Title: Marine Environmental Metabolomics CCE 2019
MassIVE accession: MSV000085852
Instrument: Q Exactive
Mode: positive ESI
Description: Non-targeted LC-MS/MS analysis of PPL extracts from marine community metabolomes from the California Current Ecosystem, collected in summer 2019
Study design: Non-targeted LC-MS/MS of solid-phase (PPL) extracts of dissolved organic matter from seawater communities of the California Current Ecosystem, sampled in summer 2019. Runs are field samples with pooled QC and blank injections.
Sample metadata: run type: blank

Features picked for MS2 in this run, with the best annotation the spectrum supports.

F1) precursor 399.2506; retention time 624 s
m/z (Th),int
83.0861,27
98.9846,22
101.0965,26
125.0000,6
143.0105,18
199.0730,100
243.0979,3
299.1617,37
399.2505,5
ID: C18H39O7P, seen as [M+H]+; assigned to Tri(butoxyethyl)phosphate, CCCCOCCOP(=O)(OCCOCCCC)OCCOCCCC.
Peak assignments: m/z 83.0861 C6H11+; m/z 98.9846 H4O4P+; m/z 101.0965 C6H13O+ (piece *CCOCCCC); m/z 125.0000 C2H6O4P+; m/z 143.0105 C2H8O5P+; m/z 199.0730 C6H16O5P+; m/z 399.2505 C18H40O7P+ precursor
Candidates for C18H39O7P [M+H]+, with the chance of each: Tri(butoxyethyl)phosphate, CCCCOCCOP(=O)(OCCOCCCC)OCCOCCCC: 0.90; none of these: 0.10

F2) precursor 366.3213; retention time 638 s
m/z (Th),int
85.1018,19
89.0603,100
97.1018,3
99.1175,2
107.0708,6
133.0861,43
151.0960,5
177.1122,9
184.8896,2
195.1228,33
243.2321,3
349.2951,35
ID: Likely formula C19H40O5 ([M+NH4]+, ion C19H44NO5+). Likely class: Organooxygen compounds.
Peak assignments: m/z 85.1018 C6H13+; m/z 107.0708 C4H11O3+; m/z 151.0960 C6H15O4+; m/z 195.1228 C8H19O5+; m/z 349.2951 C19H41O5+
Candidates for C19H40O5 [M+NH4]+, with the chance of each: 2-[2-[2-(2-undecoxyethoxy)ethoxy]ethoxy]ethanol, CCCCCCCCCCCOCCOCCOCCOCCO: 0.49; none of these: 0.51

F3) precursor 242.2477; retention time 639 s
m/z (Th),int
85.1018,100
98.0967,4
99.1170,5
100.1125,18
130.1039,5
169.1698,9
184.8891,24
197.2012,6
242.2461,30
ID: Likely formula C15H31NO ([M+H]+, ion C15H32NO+).
Peak assignments: m/z 85.1018 C6H13+; m/z 98.0967 C6H12N+; m/z 99.1170 C7H15+; m/z 100.1125 C6H14N+; m/z 242.2461 C15H32NO+ precursor
Candidates for C15H31NO [M+H]+, with the chance of each: N-tetradecylformamide, CCCCCCCCCCCCCCNC=O: 0.10; none of these: 0.90

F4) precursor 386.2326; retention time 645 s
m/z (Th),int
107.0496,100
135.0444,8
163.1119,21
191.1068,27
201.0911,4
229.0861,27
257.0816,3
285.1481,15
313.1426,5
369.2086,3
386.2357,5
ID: Composition C23H32NO4+; not identified further.
Peak assignments: m/z 107.0496 C7H7O+; m/z 135.0444 C8H7O2+; m/z 163.1119 C11H15O+; m/z 191.1068 C12H15O2+; m/z 201.0911 C13H13O2+; m/z 229.0861 C14H13O3+; m/z 386.2357 C23H32NO4+ precursor

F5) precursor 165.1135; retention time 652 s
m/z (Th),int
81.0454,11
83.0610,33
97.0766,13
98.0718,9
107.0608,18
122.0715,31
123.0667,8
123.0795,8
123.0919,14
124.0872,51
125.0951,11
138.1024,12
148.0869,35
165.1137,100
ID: Composition C8H13N4+; not identified further.
Peak assignments: m/z 81.0454 C4H5N2+; m/z 83.0610 C4H7N2+; m/z 97.0766 C5H9N2+; m/z 98.0718 C4H8N3+; m/z 107.0608 C6H7N2+; m/z 122.0715 C6H8N3+; m/z 123.0667 C5H7N4+; m/z 123.0795 C6H9N3+•; m/z 123.0919 C7H11N2+; m/z 124.0872 C6H10N3+; m/z 138.1024 C7H12N3+; m/z 148.0869 C8H10N3+; m/z 165.1137 C8H13N4+ precursor

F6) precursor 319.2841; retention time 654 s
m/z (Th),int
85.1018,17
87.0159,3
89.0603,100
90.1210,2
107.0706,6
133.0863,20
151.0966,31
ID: [M+H]+ of C18H38O4. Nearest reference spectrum Triethylene Glycol Monododecyl Ether, C(CCCC)CCCCCCCOCCOCCOCCO; the fit is partial, so an isomer is as likely. Chain isomers are possible.
Peak assignments: m/z 85.1018 C6H13+; m/z 107.0706 C4H11O3+; m/z 151.0966 C6H15O4+

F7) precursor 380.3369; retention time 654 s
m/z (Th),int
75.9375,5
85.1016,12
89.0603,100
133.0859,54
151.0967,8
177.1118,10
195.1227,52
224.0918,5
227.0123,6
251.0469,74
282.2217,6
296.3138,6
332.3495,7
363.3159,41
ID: Composition C20H46NO5+; not identified further. Another ion of the same compound would help confirm this.
Peak assignments: m/z 85.1016 C6H13+; m/z 151.0967 C6H15O4+; m/z 195.1227 C8H19O5+

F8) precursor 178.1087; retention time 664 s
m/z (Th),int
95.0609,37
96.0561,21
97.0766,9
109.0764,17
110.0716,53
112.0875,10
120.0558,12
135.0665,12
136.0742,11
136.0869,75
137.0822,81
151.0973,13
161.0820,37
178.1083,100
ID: Composition C8H12N5+; not identified further.
Peak assignments: m/z 95.0609 C5H7N2+; m/z 96.0561 C4H6N3+; m/z 97.0766 C5H9N2+; m/z 109.0764 C6H9N2+; m/z 110.0716 C5H8N3+; m/z 112.0875 C5H10N3+; m/z 120.0558 C6H6N3+; m/z 135.0665 C6H7N4+; m/z 136.0742 C6H8N4+•; m/z 136.0869 C7H10N3+; m/z 137.0822 C6H9N4+; m/z 161.0820 C8H9N4+; m/z 178.1083 C8H12N5+ precursor

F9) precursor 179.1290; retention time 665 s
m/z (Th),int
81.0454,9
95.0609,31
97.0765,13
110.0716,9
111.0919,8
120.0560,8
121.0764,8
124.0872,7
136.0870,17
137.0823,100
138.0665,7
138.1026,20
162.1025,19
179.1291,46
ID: Composition C9H15N4+; not identified further.
Peak assignments: m/z 81.0454 C4H5N2+; m/z 95.0609 C5H7N2+; m/z 97.0765 C5H9N2+; m/z 110.0716 C5H8N3+; m/z 111.0919 C6H11N2+; m/z 120.0560 C6H6N3+; m/z 121.0764 C7H9N2+; m/z 124.0872 C6H10N3+; m/z 136.0870 C7H10N3+; m/z 137.0823 C6H9N4+; m/z 138.1026 C7H12N3+; m/z 162.1025 C9H12N3+; m/z 179.1291 C9H15N4+ precursor

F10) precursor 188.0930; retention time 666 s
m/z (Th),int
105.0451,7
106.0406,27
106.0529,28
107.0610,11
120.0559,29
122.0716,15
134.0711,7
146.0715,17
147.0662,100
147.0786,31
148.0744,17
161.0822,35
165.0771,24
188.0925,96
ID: Composition C9H10N5+; not identified further.
Peak assignments: m/z 105.0451 C6H5N2+; m/z 106.0406 C5H4N3+; m/z 106.0529 C6H6N2+•; m/z 107.0610 C6H7N2+; m/z 120.0559 C6H6N3+; m/z 122.0716 C6H8N3+; m/z 134.0711 C7H8N3+; m/z 146.0715 C8H8N3+; m/z 147.0662 C7H7N4+; m/z 148.0744 C7H8N4+•; m/z 161.0822 C8H9N4+; m/z 188.0925 C9H10N5+ precursor

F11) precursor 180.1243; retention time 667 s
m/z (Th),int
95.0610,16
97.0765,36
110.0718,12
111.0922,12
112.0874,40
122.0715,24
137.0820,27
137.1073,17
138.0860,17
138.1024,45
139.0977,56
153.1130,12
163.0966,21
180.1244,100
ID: Composition C8H14N5+; not identified further.
Peak assignments: m/z 95.0610 C5H7N2+; m/z 97.0765 C5H9N2+; m/z 110.0718 C5H8N3+; m/z 111.0922 C6H11N2+; m/z 112.0874 C5H10N3+; m/z 122.0715 C6H8N3+; m/z 137.0820 C6H9N4+; m/z 138.1024 C7H12N3+; m/z 139.0977 C6H11N4+; m/z 153.1130 C7H13N4+; m/z 180.1244 C8H14N5+ precursor

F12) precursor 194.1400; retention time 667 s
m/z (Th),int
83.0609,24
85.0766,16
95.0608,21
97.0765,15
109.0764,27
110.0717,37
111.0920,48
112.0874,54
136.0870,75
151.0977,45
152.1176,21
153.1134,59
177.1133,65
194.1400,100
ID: Composition C9H16N5+; not identified further.
Peak assignments: m/z 83.0609 C4H7N2+; m/z 85.0766 C4H9N2+; m/z 95.0608 C5H7N2+; m/z 97.0765 C5H9N2+; m/z 109.0764 C6H9N2+; m/z 110.0717 C5H8N3+; m/z 111.0920 C6H11N2+; m/z 112.0874 C5H10N3+; m/z 136.0870 C7H10N3+; m/z 151.0977 C7H11N4+; m/z 153.1134 C7H13N4+; m/z 194.1400 C9H16N5+ precursor

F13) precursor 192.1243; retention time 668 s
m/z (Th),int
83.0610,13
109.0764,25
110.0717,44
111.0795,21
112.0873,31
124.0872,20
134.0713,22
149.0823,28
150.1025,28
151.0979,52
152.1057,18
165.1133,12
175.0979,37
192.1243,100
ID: Composition C9H14N5+; not identified further.
Peak assignments: m/z 83.0610 C4H7N2+; m/z 109.0764 C6H9N2+; m/z 110.0717 C5H8N3+; m/z 112.0873 C5H10N3+; m/z 124.0872 C6H10N3+; m/z 134.0713 C7H8N3+; m/z 149.0823 C7H9N4+; m/z 150.1025 C8H12N3+; m/z 151.0979 C7H11N4+; m/z 152.1057 C7H12N4+•; m/z 165.1133 C8H13N4+; m/z 175.0979 C9H11N4+; m/z 192.1243 C9H14N5+ precursor

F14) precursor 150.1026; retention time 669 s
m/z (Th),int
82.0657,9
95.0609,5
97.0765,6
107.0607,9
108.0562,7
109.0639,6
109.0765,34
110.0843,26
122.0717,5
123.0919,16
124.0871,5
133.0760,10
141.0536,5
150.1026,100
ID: Composition C8H12N3+; not identified further.
Peak assignments: m/z 82.0657 C5H8N+; m/z 95.0609 C5H7N2+; m/z 97.0765 C5H9N2+; m/z 107.0607 C6H7N2+; m/z 108.0562 C5H6N3+; m/z 109.0639 C5H7N3+•; m/z 109.0765 C6H9N2+; m/z 122.0717 C6H8N3+; m/z 123.0919 C7H11N2+; m/z 124.0871 C6H10N3+; m/z 133.0760 C8H9N2+; m/z 150.1026 C8H12N3+ precursor

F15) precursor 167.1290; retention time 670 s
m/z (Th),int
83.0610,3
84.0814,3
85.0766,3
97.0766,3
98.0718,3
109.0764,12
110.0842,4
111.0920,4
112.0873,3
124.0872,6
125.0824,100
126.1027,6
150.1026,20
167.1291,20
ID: Likely formula C8H14N4 ([M+H]+, ion C8H15N4+).
Peak assignments: m/z 109.0764 C6H9N2+; m/z 111.0920 C6H11N2+; m/z 124.0872 C6H10N3+; m/z 125.0824 C5H9N4+; m/z 126.1027 C6H12N3+; m/z 150.1026 C8H12N3+; m/z 167.1291 C8H15N4+ precursor

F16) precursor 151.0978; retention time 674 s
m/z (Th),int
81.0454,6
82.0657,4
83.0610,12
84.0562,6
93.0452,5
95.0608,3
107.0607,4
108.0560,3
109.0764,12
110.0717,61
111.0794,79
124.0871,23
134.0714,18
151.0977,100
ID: Composition C7H11N4+; not identified further.
Peak assignments: m/z 81.0454 C4H5N2+; m/z 82.0657 C5H8N+; m/z 83.0610 C4H7N2+; m/z 84.0562 C3H6N3+; m/z 93.0452 C5H5N2+; m/z 95.0608 C5H7N2+; m/z 107.0607 C6H7N2+; m/z 108.0560 C5H6N3+; m/z 109.0764 C6H9N2+; m/z 110.0717 C5H8N3+; m/z 124.0871 C6H10N3+; m/z 134.0714 C7H8N3+; m/z 151.0977 C7H11N4+ precursor

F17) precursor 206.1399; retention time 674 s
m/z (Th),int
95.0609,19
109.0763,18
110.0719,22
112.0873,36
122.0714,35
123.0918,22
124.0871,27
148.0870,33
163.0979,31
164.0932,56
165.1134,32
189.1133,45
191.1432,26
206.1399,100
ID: Composition C10H16N5+; not identified further.
Peak assignments: m/z 95.0609 C5H7N2+; m/z 109.0763 C6H9N2+; m/z 110.0719 C5H8N3+; m/z 112.0873 C5H10N3+; m/z 122.0714 C6H8N3+; m/z 123.0918 C7H11N2+; m/z 124.0871 C6H10N3+; m/z 148.0870 C8H10N3+; m/z 163.0979 C8H11N4+; m/z 164.0932 C7H10N5+; m/z 165.1134 C8H13N4+; m/z 189.1133 C10H13N4+; m/z 206.1399 C10H16N5+ precursor

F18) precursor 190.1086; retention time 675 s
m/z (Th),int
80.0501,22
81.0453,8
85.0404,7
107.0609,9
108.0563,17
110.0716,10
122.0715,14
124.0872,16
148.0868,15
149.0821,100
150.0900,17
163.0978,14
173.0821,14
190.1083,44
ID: Composition C9H12N5+; not identified further.
Peak assignments: m/z 80.0501 C5H6N+; m/z 81.0453 C4H5N2+; m/z 107.0609 C6H7N2+; m/z 108.0563 C5H6N3+; m/z 110.0716 C5H8N3+; m/z 122.0715 C6H8N3+; m/z 124.0872 C6H10N3+; m/z 148.0868 C8H10N3+; m/z 149.0821 C7H9N4+; m/z 150.0900 C7H10N4+•; m/z 163.0978 C8H11N4+; m/z 173.0821 C9H9N4+; m/z 190.1083 C9H12N5+ precursor

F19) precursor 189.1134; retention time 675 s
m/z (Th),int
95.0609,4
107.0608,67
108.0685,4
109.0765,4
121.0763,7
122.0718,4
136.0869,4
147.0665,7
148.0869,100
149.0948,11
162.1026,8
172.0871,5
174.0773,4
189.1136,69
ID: Composition C10H13N4+; not identified further.
Peak assignments: m/z 95.0609 C5H7N2+; m/z 107.0608 C6H7N2+; m/z 109.0765 C6H9N2+; m/z 121.0763 C7H9N2+; m/z 122.0718 C6H8N3+; m/z 147.0665 C7H7N4+; m/z 148.0869 C8H10N3+; m/z 149.0948 C8H11N3+•; m/z 162.1026 C9H12N3+; m/z 172.0871 C10H10N3+; m/z 189.1136 C10H13N4+ precursor

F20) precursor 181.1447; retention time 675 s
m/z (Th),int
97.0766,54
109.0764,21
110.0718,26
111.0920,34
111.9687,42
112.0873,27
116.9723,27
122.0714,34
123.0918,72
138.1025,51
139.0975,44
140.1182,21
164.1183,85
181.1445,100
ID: Composition C9H17N4+; not identified further.
Peak assignments: m/z 97.0766 C5H9N2+; m/z 109.0764 C6H9N2+; m/z 110.0718 C5H8N3+; m/z 111.0920 C6H11N2+; m/z 112.0873 C5H10N3+; m/z 122.0714 C6H8N3+; m/z 123.0918 C7H11N2+; m/z 138.1025 C7H12N3+; m/z 139.0975 C6H11N4+; m/z 140.1182 C7H14N3+; m/z 164.1183 C9H14N3+; m/z 181.1445 C9H17N4+ precursor

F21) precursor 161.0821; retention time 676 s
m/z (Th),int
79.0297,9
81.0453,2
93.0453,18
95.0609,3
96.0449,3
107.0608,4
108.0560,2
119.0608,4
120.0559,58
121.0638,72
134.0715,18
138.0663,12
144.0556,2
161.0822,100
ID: Composition C8H9N4+; not identified further.
Peak assignments: m/z 79.0297 C4H3N2+; m/z 93.0453 C5H5N2+; m/z 95.0609 C5H7N2+; m/z 107.0608 C6H7N2+; m/z 119.0608 C7H7N2+; m/z 120.0559 C6H6N3+; m/z 121.0638 C6H7N3+•; m/z 134.0715 C7H8N3+; m/z 161.0822 C8H9N4+ precursor

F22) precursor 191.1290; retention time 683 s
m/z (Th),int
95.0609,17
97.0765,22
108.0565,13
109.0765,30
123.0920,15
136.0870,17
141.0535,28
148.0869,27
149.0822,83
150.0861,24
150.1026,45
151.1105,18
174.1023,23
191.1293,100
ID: Composition C10H15N4+; not identified further.
Peak assignments: m/z 95.0609 C5H7N2+; m/z 97.0765 C5H9N2+; m/z 108.0565 C5H6N3+; m/z 109.0765 C6H9N2+; m/z 123.0920 C7H11N2+; m/z 136.0870 C7H10N3+; m/z 148.0869 C8H10N3+; m/z 149.0822 C7H9N4+; m/z 150.1026 C8H12N3+; m/z 151.1105 C8H13N3+•; m/z 174.1023 C10H12N3+; m/z 191.1293 C10H15N4+ precursor

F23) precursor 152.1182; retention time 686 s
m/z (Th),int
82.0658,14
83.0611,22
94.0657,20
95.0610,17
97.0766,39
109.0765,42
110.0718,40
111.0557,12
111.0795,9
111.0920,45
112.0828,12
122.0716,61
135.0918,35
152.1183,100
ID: Composition C8H14N3+; not identified further.
Peak assignments: m/z 82.0658 C5H8N+; m/z 83.0611 C4H7N2+; m/z 94.0657 C6H8N+; m/z 95.0610 C5H7N2+; m/z 97.0766 C5H9N2+; m/z 109.0765 C6H9N2+; m/z 110.0718 C5H8N3+; m/z 111.0920 C6H11N2+; m/z 122.0716 C6H8N3+; m/z 135.0918 C8H11N2+; m/z 152.1183 C8H14N3+ precursor

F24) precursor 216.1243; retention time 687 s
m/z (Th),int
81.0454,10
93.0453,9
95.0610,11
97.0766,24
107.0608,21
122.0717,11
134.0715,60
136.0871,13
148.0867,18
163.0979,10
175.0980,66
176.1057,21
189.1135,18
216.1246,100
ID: Composition C11H14N5+; not identified further.
Peak assignments: m/z 81.0454 C4H5N2+; m/z 93.0453 C5H5N2+; m/z 95.0610 C5H7N2+; m/z 97.0766 C5H9N2+; m/z 107.0608 C6H7N2+; m/z 122.0717 C6H8N3+; m/z 134.0715 C7H8N3+; m/z 136.0871 C7H10N3+; m/z 148.0867 C8H10N3+; m/z 163.0979 C8H11N4+; m/z 175.0980 C9H11N4+; m/z 176.1057 C9H12N4+•; m/z 189.1135 C10H13N4+; m/z 216.1246 C11H14N5+ precursor

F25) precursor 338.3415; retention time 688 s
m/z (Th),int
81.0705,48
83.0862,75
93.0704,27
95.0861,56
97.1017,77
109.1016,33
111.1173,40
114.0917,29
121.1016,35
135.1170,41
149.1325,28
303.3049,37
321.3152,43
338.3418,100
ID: Composition C22H44NO+; not identified further.
Peak assignments: m/z 81.0705 C6H9+; m/z 83.0862 C6H11+; m/z 93.0704 C7H9+; m/z 95.0861 C7H11+; m/z 97.1017 C7H13+; m/z 109.1016 C8H13+; m/z 111.1173 C8H15+; m/z 114.0917 C6H12NO+; m/z 121.1016 C9H13+; m/z 135.1170 C10H15+; m/z 149.1325 C11H17+; m/z 303.3049 C22H39+; m/z 338.3418 C22H44NO+ precursor

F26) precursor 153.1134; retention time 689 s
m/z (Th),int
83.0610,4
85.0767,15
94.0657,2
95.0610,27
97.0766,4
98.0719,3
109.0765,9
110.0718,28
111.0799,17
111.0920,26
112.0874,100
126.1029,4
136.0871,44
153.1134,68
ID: Composition C7H13N4+; not identified further.
Peak assignments: m/z 83.0610 C4H7N2+; m/z 85.0767 C4H9N2+; m/z 95.0610 C5H7N2+; m/z 109.0765 C6H9N2+; m/z 110.0718 C5H8N3+; m/z 111.0920 C6H11N2+; m/z 112.0874 C5H10N3+; m/z 126.1029 C6H12N3+; m/z 136.0871 C7H10N3+; m/z 153.1134 C7H13N4+ precursor

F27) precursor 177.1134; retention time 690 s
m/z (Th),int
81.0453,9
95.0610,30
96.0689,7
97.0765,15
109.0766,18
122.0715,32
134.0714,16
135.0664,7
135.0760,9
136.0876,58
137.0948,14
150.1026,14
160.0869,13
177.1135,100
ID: Composition C9H13N4+; not identified further.
Peak assignments: m/z 81.0453 C4H5N2+; m/z 95.0610 C5H7N2+; m/z 97.0765 C5H9N2+; m/z 109.0766 C6H9N2+; m/z 122.0715 C6H8N3+; m/z 134.0714 C7H8N3+; m/z 135.0664 C6H7N4+; m/z 136.0876 C7H10N3+; m/z 137.0948 C7H11N3+•; m/z 150.1026 C8H12N3+; m/z 160.0869 C9H10N3+; m/z 177.1135 C9H13N4+ precursor

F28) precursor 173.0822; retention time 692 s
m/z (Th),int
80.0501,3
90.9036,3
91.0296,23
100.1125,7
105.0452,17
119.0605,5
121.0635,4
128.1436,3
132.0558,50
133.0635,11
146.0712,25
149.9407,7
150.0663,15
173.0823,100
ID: Composition C9H9N4+; not identified further.
Peak assignments: m/z 80.0501 C5H6N+; m/z 91.0296 C5H3N2+; m/z 105.0452 C6H5N2+; m/z 119.0605 C7H7N2+; m/z 132.0558 C7H6N3+; m/z 133.0635 C7H7N3+•; m/z 146.0712 C8H8N3+; m/z 173.0823 C9H9N4+ precursor

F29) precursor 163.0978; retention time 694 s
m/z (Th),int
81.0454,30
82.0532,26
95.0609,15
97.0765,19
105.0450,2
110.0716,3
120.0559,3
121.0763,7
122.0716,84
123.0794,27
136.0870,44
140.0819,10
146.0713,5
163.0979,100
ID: Composition C8H11N4+; not identified further.
Peak assignments: m/z 81.0454 C4H5N2+; m/z 95.0609 C5H7N2+; m/z 97.0765 C5H9N2+; m/z 121.0763 C7H9N2+; m/z 122.0716 C6H8N3+; m/z 123.0794 C6H9N3+•; m/z 136.0870 C7H10N3+; m/z 146.0713 C8H8N3+; m/z 163.0979 C8H11N4+ precursor

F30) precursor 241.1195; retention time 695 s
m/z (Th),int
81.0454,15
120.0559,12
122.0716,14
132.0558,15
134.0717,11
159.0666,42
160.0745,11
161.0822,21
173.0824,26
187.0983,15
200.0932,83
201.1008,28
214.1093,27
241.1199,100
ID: Composition C12H13N6+; not identified further. Another ion of the same compound would help confirm this.
Peak assignments: m/z 81.0454 C4H5N2+; m/z 120.0559 C6H6N3+; m/z 122.0716 C6H8N3+; m/z 132.0558 C7H6N3+; m/z 134.0717 C7H8N3+; m/z 159.0666 C8H7N4+; m/z 160.0745 C8H8N4+•; m/z 161.0822 C8H9N4+; m/z 173.0824 C9H9N4+; m/z 187.0983 C10H11N4+; m/z 200.0932 C10H10N5+; m/z 201.1008 C10H11N5+•; m/z 214.1093 C11H12N5+; m/z 241.1199 C12H13N6+ precursor

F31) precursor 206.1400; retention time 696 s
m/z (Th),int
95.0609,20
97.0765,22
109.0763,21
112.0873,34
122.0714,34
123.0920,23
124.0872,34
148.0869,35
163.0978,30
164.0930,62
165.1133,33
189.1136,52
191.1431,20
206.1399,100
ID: Composition C10H16N5+; not identified further.
Peak assignments: m/z 95.0609 C5H7N2+; m/z 97.0765 C5H9N2+; m/z 109.0763 C6H9N2+; m/z 112.0873 C5H10N3+; m/z 122.0714 C6H8N3+; m/z 123.0920 C7H11N2+; m/z 124.0872 C6H10N3+; m/z 148.0869 C8H10N3+; m/z 163.0978 C8H11N4+; m/z 164.0930 C7H10N5+; m/z 165.1133 C8H13N4+; m/z 189.1136 C10H13N4+; m/z 206.1399 C10H16N5+ precursor

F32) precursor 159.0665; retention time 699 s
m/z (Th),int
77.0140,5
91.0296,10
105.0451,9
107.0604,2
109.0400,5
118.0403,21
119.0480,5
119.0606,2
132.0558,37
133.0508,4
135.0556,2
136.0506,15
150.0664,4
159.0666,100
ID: Composition C8H7N4+; not identified further.
Peak assignments: m/z 77.0140 C4HN2+; m/z 91.0296 C5H3N2+; m/z 105.0451 C6H5N2+; m/z 118.0403 C6H4N3+; m/z 119.0480 C6H5N3+•; m/z 119.0606 C7H7N2+; m/z 132.0558 C7H6N3+; m/z 133.0508 C6H5N4+; m/z 159.0666 C8H7N4+ precursor

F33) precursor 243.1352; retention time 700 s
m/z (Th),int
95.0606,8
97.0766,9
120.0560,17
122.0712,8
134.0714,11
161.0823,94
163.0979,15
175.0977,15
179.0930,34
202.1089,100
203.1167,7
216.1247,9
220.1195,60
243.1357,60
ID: Composition C12H15N6+; not identified further. Another ion of the same compound would help confirm this.
Peak assignments: m/z 95.0606 C5H7N2+; m/z 97.0766 C5H9N2+; m/z 120.0560 C6H6N3+; m/z 122.0712 C6H8N3+; m/z 134.0714 C7H8N3+; m/z 161.0823 C8H9N4+; m/z 163.0979 C8H11N4+; m/z 175.0977 C9H11N4+; m/z 202.1089 C10H12N5+; m/z 216.1247 C11H14N5+; m/z 243.1357 C12H15N6+ precursor
